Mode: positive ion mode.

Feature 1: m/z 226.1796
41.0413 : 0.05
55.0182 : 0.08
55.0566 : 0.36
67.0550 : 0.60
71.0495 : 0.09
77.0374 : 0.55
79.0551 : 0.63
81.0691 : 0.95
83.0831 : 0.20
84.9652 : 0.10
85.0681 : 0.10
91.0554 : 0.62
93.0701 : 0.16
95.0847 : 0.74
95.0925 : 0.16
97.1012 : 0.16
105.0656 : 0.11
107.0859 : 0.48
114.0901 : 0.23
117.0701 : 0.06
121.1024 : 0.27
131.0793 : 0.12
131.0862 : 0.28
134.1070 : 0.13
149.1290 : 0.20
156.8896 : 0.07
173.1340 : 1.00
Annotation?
Composition C13H24NO2+; not identified further. Elutes at 4.7 min.
Peaks:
55.0182 C3H3O+
67.0550 C5H7+
71.0495 C4H7O+
77.0374 C6H5+
79.0551 C6H7+
81.0691 C6H9+
91.0554 C7H7+
93.0701 C7H9+
95.0847 C7H11+
97.1012 C7H13+
107.0859 C8H11+
114.0901 C6H12NO+
117.0701 C9H9+
121.1024 C9H13+
131.0862 C10H11+
173.1340 C13H17+

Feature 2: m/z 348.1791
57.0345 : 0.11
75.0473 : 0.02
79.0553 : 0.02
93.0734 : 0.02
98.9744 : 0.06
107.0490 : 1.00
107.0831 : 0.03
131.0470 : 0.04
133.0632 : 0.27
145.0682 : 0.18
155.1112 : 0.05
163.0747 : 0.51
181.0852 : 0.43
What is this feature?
C19H26NO5+; most likely C19H22O5 as [M+NH4]+. No structure assigned. Likely class: Benzene and substituted derivatives. Elutes at 4.5 min.
Ranked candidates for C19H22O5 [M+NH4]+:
OCC(O)COc1ccc(Cc2ccc(OCC3CO3)cc2)cc1 (0.59)
other (0.41)
Peaks:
57.0345 C3H5O+
107.0490 C7H7O+
133.0632 C9H9O+
163.0747 C10H11O2+
181.0852 C10H13O3+

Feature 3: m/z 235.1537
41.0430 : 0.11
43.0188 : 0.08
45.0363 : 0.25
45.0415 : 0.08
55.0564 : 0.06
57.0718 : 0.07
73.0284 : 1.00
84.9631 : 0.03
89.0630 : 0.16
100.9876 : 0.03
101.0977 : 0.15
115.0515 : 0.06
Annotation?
C11H23O5+; most likely C11H22O5 as [M+H]+. No structure assigned. Likely class: Carboxylic acids and derivatives. Elutes at 4.2 min.
Ranked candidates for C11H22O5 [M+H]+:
2-[2-(2-butoxyethoxy)ethoxy]ethyl formate, CCCCOCCOCCOCCOC=O (0.20)
other (0.80)
Peaks:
43.0188 C2H3O+
73.0284 C3H5O2+
101.0977 C6H13O+

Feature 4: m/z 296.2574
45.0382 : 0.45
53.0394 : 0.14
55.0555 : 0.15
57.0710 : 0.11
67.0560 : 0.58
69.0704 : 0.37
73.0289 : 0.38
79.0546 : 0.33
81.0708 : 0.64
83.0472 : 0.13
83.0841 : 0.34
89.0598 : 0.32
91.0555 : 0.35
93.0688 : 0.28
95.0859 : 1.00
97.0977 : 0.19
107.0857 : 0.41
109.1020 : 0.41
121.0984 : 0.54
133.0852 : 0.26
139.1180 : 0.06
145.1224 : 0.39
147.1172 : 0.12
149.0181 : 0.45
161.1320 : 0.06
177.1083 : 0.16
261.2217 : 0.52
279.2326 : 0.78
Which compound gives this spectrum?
Composition C18H34NO2+; not identified further. Elutes at 4.9 min.
Peaks:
53.0394 C4H5+
55.0555 C4H7+
57.0710 C4H9+
69.0704 C5H9+
73.0289 C3H5O2+
79.0546 C6H7+
81.0708 C6H9+
83.0841 C6H11+
91.0555 C7H7+
93.0688 C7H9+
95.0859 C7H11+
107.0857 C8H11+
109.1020 C8H13+
145.1224 C8H17O2+
147.1172 C11H15+
161.1320 C12H17+
261.2217 C18H29O+
279.2326 C18H31O2+

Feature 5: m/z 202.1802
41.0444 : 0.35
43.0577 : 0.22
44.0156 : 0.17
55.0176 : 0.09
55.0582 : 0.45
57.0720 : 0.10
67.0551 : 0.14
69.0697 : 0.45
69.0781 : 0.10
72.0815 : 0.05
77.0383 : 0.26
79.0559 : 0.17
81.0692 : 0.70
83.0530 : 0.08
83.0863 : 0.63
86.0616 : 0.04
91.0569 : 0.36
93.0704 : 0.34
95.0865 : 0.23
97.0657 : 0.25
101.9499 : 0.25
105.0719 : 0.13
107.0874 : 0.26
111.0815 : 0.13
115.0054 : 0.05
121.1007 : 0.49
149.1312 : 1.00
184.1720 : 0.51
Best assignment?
Composition C11H24NO2+; not identified further. Elutes at 4.0 min.
Peaks:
55.0176 C3H3O+
67.0551 C5H7+
69.0697 C5H9+
72.0815 C4H10N+
77.0383 C6H5+
79.0559 C6H7+
81.0692 C6H9+
83.0863 C6H11+
93.0704 C7H9+
95.0865 C7H11+
97.0657 C6H9O+
111.0815 C7H11O+
121.1007 C9H13+
149.1312 C11H17+

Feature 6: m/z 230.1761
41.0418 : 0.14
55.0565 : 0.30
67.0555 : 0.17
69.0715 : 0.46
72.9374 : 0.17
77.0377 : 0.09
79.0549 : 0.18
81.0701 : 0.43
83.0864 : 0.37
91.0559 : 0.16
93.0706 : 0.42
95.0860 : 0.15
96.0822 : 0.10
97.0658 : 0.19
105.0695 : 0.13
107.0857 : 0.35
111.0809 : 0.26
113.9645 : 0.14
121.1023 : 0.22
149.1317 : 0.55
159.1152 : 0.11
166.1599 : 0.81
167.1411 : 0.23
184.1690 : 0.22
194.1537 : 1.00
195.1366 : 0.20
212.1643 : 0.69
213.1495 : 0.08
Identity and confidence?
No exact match. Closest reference: Dodecanedioic acid, O=C(O)CCCCCCCCCCC(=O)O ([M+H]+ 231.1591), shifted by -0.9840 (+HN -O). That gives C12H23NO3 ([M+H]+). The link is tentative. Elutes at 4.4 min.
Peaks:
67.0555 C5H7+
69.0715 C5H9+
79.0549 C6H7+
81.0701 C6H9+
83.0864 C6H11+
91.0559 C7H7+
93.0706 C7H9+
95.0860 C7H11+
96.0822 C6H10N+
97.0658 C6H9O+
107.0857 C8H11+
111.0809 C7H11O+
121.1023 C9H13+
149.1317 C11H17+
159.1152 C12H15+
166.1599 C11H20N+
184.1690 C11H22NO+
194.1537 C12H20NO+
195.1366 C12H19O2+
212.1643 C12H22NO2+
213.1495 C12H21O3+

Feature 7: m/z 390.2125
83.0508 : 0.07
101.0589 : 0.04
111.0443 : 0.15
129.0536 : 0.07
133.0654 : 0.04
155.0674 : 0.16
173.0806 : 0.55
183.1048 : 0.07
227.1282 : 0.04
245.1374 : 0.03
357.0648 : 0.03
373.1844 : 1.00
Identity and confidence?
C18H32NO8+; most likely C18H28O8 as [M+NH4]+. No structure assigned. Likely class: Carboxylic acids and derivatives. Elutes at 4.7 min.
Ranked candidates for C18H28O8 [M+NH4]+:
O=C1CCCCC(=O)OCCOC(=O)CCCCC(=O)OCCCCO1 (in silico) (0.11)
other (0.89)
Peaks:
83.0508 C5H7O+
111.0443 C6H7O2+
129.0536 C6H9O3+
173.0806 C8H13O4+
227.1282 C12H19O4+
373.1844 C18H29O8+

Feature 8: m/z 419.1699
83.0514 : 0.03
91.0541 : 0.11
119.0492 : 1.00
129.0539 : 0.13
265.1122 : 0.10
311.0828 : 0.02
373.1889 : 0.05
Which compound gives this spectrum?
C22H27O8+; most likely C22H26O8 as [M+H]+. No structure assigned. Elutes at 4.9 min.
Peaks:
91.0541 C7H7+
119.0492 C8H7O+
129.0539 C6H9O3+

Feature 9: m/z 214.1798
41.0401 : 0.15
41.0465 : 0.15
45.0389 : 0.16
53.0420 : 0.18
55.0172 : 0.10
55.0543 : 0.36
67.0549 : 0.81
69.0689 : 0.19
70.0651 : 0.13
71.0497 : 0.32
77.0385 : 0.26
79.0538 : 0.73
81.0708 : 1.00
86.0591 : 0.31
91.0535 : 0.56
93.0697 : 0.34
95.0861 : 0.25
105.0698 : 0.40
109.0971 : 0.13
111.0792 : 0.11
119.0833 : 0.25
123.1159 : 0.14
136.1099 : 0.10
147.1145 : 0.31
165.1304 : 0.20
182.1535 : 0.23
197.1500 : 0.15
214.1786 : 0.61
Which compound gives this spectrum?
C12H24NO2+; most likely C12H23NO2 as [M+H]+. No structure assigned. Elutes at 4.9 min.
Ranked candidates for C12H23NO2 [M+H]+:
methyl 11-aminoundec-9-enoate, COC(=O)CCCCCCCC=CCN (0.23)
other (0.77)
Peaks:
41.0401 C3H5+
55.0172 C3H3O+
55.0543 C4H7+
67.0549 C5H7+
69.0689 C5H9+
70.0651 C4H8N+
71.0497 C4H7O+
77.0385 C6H5+
79.0538 C6H7+
81.0708 C6H9+
86.0591 C4H8NO+
91.0535 C7H7+
93.0697 C7H9+
95.0861 C7H11+
105.0698 C8H9+
111.0792 C7H11O+
123.1159 C9H15+
182.1535 C11H20NO+
214.1786 precursor

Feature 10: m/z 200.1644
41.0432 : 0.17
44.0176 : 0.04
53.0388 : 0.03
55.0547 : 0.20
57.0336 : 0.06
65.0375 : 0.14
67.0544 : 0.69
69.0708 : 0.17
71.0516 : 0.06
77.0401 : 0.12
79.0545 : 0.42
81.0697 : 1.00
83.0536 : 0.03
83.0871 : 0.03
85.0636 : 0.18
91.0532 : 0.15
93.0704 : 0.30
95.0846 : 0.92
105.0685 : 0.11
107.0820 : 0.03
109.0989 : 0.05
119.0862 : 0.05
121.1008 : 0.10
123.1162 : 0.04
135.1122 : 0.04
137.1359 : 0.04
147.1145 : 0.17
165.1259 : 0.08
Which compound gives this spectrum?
Composition C11H22NO2+; not identified further. Elutes at 4.0 min.
Peaks:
55.0547 C4H7+
57.0336 C3H5O+
65.0375 C5H5+
67.0544 C5H7+
69.0708 C5H9+
77.0401 C6H5+
79.0545 C6H7+
81.0697 C6H9+
85.0636 C5H9O+
91.0532 C7H7+
93.0704 C7H9+
95.0846 C7H11+
105.0685 C8H9+
119.0862 C9H11+
121.1008 C9H13+
165.1259 C11H17O+

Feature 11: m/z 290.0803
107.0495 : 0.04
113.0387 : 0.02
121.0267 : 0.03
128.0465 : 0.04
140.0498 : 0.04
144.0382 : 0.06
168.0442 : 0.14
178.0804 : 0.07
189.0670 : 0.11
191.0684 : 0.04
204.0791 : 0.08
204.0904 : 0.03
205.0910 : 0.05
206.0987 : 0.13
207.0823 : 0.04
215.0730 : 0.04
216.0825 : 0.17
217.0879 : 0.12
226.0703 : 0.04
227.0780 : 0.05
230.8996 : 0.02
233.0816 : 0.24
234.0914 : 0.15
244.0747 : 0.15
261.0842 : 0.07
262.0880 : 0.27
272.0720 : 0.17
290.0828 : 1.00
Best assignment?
C18H12NO3+; most likely C18H11NO3 as [M+H]+. No structure assigned. Elutes at 4.3 min.
Ranked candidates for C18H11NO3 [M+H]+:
O=C1C(=O)c2c([nH]c3ccccc23)C1=Cc1ccc(O)cc1 (0.22)
6-hydroxy-4-(1H-indol-3-yl)naphthalene-1,2-dione, O=C1C=C(c2c[nH]c3ccccc23)c2cc(O)ccc2C1=O (0.03)
other (0.75)
Peaks:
113.0387 C9H5+
121.0267 C7H5O2+
140.0498 C10H6N+
168.0442 C11H6NO+
204.0791 C15H10N+
207.0823 C15H11O+
216.0825 C16H10N+
234.0914 C16H12NO+
244.0747 C17H10NO+
262.0880 C17H12NO2+
272.0720 C18H10NO2+
290.0828 precursor

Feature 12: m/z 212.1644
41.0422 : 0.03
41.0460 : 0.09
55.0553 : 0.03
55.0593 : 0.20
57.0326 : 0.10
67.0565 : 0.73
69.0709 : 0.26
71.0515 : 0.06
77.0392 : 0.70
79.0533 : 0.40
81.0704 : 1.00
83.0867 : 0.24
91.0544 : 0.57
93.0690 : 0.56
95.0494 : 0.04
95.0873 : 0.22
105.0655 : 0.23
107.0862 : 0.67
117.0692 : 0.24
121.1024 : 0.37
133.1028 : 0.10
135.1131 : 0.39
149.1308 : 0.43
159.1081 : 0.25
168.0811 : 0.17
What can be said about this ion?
Composition C12H22NO2+; not identified further. Elutes at 4.2 min.
Peaks:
57.0326 C3H5O+
69.0709 C5H9+
77.0392 C6H5+
79.0533 C6H7+
81.0704 C6H9+
83.0867 C6H11+
91.0544 C7H7+
93.0690 C7H9+
95.0494 C6H7O+
95.0873 C7H11+
107.0862 C8H11+
117.0692 C9H9+
121.1024 C9H13+
133.1028 C10H13+
149.1308 C11H17+

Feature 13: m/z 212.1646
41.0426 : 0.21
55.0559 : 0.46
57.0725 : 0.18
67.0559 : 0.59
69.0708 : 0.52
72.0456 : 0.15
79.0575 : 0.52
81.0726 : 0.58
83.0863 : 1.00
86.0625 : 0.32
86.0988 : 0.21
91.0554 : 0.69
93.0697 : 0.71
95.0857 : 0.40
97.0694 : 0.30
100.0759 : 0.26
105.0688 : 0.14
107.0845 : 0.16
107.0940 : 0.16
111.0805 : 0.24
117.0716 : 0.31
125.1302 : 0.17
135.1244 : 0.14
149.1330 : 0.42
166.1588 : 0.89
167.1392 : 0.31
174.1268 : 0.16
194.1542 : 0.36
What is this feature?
Composition C12H22NO2+; not identified further. Elutes at 4.4 min.
Peaks:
55.0559 C4H7+
67.0559 C5H7+
69.0708 C5H9+
72.0456 C3H6NO+
83.0863 C6H11+
91.0554 C7H7+
93.0697 C7H9+
95.0857 C7H11+
100.0759 C5H10NO+
105.0688 C8H9+
107.0845 C8H11+
111.0805 C7H11O+
117.0716 C9H9+
149.1330 C11H17+
166.1588 C11H20N+
194.1542 C12H20NO+

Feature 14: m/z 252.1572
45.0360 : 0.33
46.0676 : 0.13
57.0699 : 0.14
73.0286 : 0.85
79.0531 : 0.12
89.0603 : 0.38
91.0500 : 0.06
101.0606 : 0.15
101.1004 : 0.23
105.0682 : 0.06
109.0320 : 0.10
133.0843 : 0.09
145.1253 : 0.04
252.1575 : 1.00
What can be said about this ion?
C12H23NNaO3+; most likely C12H23NO3 as [M+Na]+. No structure assigned. Likely class: Fatty Acyls. This ion alone may not settle the call. Elutes at 4.4 min.
Peaks:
57.0699 C4H9+
73.0286 C3H5O2+
101.0606 C5H9O2+
252.1575 precursor

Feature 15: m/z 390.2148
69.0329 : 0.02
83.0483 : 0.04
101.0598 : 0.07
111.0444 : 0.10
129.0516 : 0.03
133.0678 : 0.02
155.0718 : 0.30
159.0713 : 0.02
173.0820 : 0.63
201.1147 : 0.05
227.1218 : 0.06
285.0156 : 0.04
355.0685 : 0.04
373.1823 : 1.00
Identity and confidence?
C18H32NO8+; most likely C18H28O8 as [M+NH4]+. No structure assigned. Likely class: Carboxylic acids and derivatives. Elutes at 4.8 min.
Ranked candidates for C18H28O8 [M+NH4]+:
O=C1CCCCC(=O)OCCOC(=O)CCCCC(=O)OCCCCO1 (in silico) (0.11)
other (0.89)
Peaks:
101.0598 C5H9O2+
111.0444 C6H7O2+
155.0718 C8H11O3+
173.0820 C8H13O4+
373.1823 C18H29O8+

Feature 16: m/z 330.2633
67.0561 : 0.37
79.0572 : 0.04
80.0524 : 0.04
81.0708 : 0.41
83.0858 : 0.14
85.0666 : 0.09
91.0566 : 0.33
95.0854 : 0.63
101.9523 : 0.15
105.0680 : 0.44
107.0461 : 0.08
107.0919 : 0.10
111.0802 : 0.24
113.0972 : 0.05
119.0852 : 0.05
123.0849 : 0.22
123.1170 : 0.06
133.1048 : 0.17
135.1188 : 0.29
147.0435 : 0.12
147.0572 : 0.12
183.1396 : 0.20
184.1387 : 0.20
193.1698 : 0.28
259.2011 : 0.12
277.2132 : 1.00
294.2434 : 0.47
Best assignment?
Composition C18H36NO4+; not identified further. Elutes at 4.2 min.
Peaks:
81.0708 C6H9+
83.0858 C6H11+
95.0854 C7H11+
111.0802 C7H11O+
113.0972 C7H13O+
119.0852 C9H11+
123.1170 C9H15+
183.1396 C11H19O2+
277.2132 C18H29O2+
294.2434 C18H32NO2+

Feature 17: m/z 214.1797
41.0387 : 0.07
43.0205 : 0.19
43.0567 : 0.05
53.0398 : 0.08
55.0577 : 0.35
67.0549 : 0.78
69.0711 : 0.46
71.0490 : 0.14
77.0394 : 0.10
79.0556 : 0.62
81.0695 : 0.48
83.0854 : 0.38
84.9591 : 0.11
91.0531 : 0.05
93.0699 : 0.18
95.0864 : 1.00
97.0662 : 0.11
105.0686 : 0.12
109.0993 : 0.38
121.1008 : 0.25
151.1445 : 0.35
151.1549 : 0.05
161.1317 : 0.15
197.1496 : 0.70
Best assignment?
Composition C12H24NO2+; not identified further. Elutes at 4.2 min.
Peaks:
41.0387 C3H5+
53.0398 C4H5+
67.0549 C5H7+
69.0711 C5H9+
71.0490 C4H7O+
77.0394 C6H5+
79.0556 C6H7+
81.0695 C6H9+
83.0854 C6H11+
91.0531 C7H7+
93.0699 C7H9+
95.0864 C7H11+
97.0662 C6H9O+
105.0686 C8H9+
121.1008 C9H13+
161.1317 C12H17+

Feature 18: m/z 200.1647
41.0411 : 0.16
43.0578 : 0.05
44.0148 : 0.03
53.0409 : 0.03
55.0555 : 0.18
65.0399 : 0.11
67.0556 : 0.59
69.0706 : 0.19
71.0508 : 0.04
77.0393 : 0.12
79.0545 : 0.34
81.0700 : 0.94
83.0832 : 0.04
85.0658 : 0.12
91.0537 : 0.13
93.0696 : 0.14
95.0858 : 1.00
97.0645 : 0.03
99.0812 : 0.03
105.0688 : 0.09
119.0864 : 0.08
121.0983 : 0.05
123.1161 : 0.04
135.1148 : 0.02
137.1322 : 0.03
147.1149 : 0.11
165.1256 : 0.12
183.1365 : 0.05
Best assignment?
Composition C11H22NO2+; not identified further. Elutes at 4.1 min.
Peaks:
55.0555 C4H7+
65.0399 C5H5+
67.0556 C5H7+
69.0706 C5H9+
77.0393 C6H5+
79.0545 C6H7+
81.0700 C6H9+
85.0658 C5H9O+
91.0537 C7H7+
93.0696 C7H9+
95.0858 C7H11+
105.0688 C8H9+
119.0864 C9H11+
123.1161 C9H15+
165.1256 C11H17O+
183.1365 C11H19O2+

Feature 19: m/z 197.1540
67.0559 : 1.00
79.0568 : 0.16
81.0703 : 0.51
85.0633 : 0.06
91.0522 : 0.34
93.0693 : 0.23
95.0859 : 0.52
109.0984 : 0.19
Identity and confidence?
Composition C12H21O2+; not identified further. Elutes at 4.6 min.
Peaks:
67.0559 C5H7+
81.0703 C6H9+
85.0633 C5H9O+
93.0693 C7H9+
95.0859 C7H11+

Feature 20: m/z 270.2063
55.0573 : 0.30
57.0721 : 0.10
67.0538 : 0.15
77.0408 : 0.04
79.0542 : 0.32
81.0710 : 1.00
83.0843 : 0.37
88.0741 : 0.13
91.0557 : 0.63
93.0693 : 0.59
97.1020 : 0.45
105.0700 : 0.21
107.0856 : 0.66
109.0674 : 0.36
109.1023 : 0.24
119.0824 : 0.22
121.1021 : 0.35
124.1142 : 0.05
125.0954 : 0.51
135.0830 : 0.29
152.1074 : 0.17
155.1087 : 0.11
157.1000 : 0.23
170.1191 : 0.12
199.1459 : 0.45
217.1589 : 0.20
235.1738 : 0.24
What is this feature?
Composition C15H28NO3+; not identified further. Elutes at 4.0 min.
Peaks:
67.0538 C5H7+
79.0542 C6H7+
81.0710 C6H9+
83.0843 C6H11+
88.0741 C4H10NO+
91.0557 C7H7+
93.0693 C7H9+
97.1020 C7H13+
105.0700 C8H9+
107.0856 C8H11+
109.1023 C8H13+
121.1021 C9H13+
125.0954 C8H13O+
152.1074 C9H14NO+
157.1000 C12H13+
170.1191 C9H16NO2+
199.1459 C15H19+
217.1589 C15H21O+

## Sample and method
Source given for the study: unidentified soil organisms
Instrument: TripleTOF 5600
Study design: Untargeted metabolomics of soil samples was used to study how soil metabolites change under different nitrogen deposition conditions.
Material: soil
Method: positive mode, TripleTOF 5600
Data set: Nitrogen deposition soil samples
